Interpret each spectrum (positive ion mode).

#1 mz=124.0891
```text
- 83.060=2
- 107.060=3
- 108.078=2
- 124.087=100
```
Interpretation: The ion is C6H10N3+. Confidence 0.92. tR 7.5 min.
Fragment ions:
- 124.087 C6H10N3+ (precursor)
- 107.060 C6H7N2+
- 83.060 C4H7N2+

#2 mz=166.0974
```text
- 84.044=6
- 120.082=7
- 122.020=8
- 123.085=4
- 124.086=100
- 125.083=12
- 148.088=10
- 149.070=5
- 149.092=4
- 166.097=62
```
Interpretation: C8H12N3O+; most likely C8H11N3O as [M+H]+. No structure assigned. Confidence 0.96. tR 7.0 min.
Fragment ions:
- 166.097 C8H12N3O+ (precursor)
- 149.070 C8H9N2O+
- 124.086 C6H10N3+
- 84.044 C4H6NO+

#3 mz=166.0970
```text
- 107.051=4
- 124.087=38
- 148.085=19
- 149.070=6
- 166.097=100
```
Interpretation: C8H12N3O+; most likely C8H11N3O as [M+H]+. No structure assigned. Confidence 0.93. tR 7.8 min.
Ranked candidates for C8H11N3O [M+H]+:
- N-(2,4-diaminophenyl)acetamide, CC(=O)Nc1ccc(N)cc1N: 15%
- CC(=O)Nc1c(N)cccc1N (in silico): 7%
- CC(=O)Nc1cc(C)cc(N)n1 (in silico): 4%
- something else: 74%
Fragment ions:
- 166.097 C8H12N3O+ (precursor)
- 149.070 C8H9N2O+
- 124.087 C6H10N3+

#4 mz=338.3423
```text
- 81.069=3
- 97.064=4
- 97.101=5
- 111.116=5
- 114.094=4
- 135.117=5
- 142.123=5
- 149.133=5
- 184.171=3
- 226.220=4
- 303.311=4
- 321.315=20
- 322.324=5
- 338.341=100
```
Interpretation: The ion is C22H44NO+. Class: Fatty Acyls. Confidence 1.00. tR 8.4 min.
Fragment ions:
- 338.341 C22H44NO+ (precursor)
- 321.315 C22H41O+
- 149.133 C11H17+
- 135.117 C10H15+
- 111.116 C8H15+
- 97.101 C7H13+
- 97.064 C6H9O+
- 81.069 C6H9+

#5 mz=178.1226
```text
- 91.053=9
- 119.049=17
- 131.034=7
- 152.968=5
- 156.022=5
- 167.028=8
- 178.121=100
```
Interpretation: The ion is C11H16NO+. Confidence 0.99. tR 4.7 min.
Fragment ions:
- 178.121 C11H16NO+ (precursor)
- 119.049 C8H7O+
- 91.053 C7H7+

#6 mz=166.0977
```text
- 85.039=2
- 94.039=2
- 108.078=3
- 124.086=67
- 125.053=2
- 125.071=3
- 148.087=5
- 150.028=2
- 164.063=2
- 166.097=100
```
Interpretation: C8H12N3O+; most likely C8H11N3O as [M+H]+. No structure assigned. Class: Organonitrogen compounds. Confidence 0.98. tR 8.7 min.
Ranked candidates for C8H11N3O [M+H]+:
- N-(4,6-dimethylpyrimidin-2-yl)acetamide, CC(=O)Nc1nc(C)cc(C)n1: 5%
- N-(2,5-dimethylpyrimidin-4-yl)acetamide, CC(=O)Nc1nc(C)ncc1C (in silico): 5%
- something else: 90%
Fragment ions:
- 166.097 C8H12N3O+ (precursor)
- 148.087 C8H10N3+
- 125.071 C6H9N2O+
- 124.086 C6H10N3+

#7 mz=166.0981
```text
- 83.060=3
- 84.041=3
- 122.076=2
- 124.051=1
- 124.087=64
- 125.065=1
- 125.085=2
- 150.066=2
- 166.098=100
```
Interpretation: C8H12N3O+; most likely C8H11N3O as [M+H]+. No structure assigned. Confidence 0.98. tR 9.0 min.
Ranked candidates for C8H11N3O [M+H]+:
- N-(2,5-dimethylpyrimidin-4-yl)acetamide, CC(=O)Nc1nc(C)ncc1C (in silico): 8%
- N-(2,6-dimethylpyrimidin-4-yl)acetamide, CC(=O)Nc1cc(C)nc(C)n1 (in silico): 6%
- N-(4,6-dimethylpyrimidin-2-yl)acetamide, CC(=O)Nc1nc(C)cc(C)n1: 6%
- something else: 80%
Fragment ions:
- 166.098 C8H12N3O+ (precursor)
- 124.087 C6H10N3+

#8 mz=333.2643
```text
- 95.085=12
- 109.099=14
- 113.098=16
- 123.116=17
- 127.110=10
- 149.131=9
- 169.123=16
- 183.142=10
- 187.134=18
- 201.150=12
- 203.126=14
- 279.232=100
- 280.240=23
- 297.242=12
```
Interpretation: C18H37O5+; most likely C18H36O5 as [M+H]+. No structure assigned. Confidence 0.96. tR 4.8 min.
Ranked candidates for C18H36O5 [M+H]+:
- 10,11,12-trihydroxyoctadecanoic acid, CCCCCCC(O)C(O)C(O)CCCCCCCCC(=O)O: 9%
- 9,11,12-trihydroxyoctadecanoic acid, CCCCCCC(O)C(O)CC(O)CCCCCCCC(=O)O: 4%
- 9,10,12-trihydroxyoctadecanoic acid, CCCCCCC(O)CC(O)C(O)CCCCCCCC(=O)O: 4%
- Isophloionolic acid, O=C(O)CCCCCCCC(O)C(O)CCCCCCCCO: 3%
- something else: 80%
Fragment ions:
- 297.242 C18H33O3+
- 279.232 C18H31O2+
- 169.123 C10H17O2+
- 123.116 C9H15+
- 95.085 C7H11+

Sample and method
Acquired on: maXis
Study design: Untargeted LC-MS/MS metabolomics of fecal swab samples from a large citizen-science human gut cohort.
Run type: blank
Title: AmericanGut3K dataset
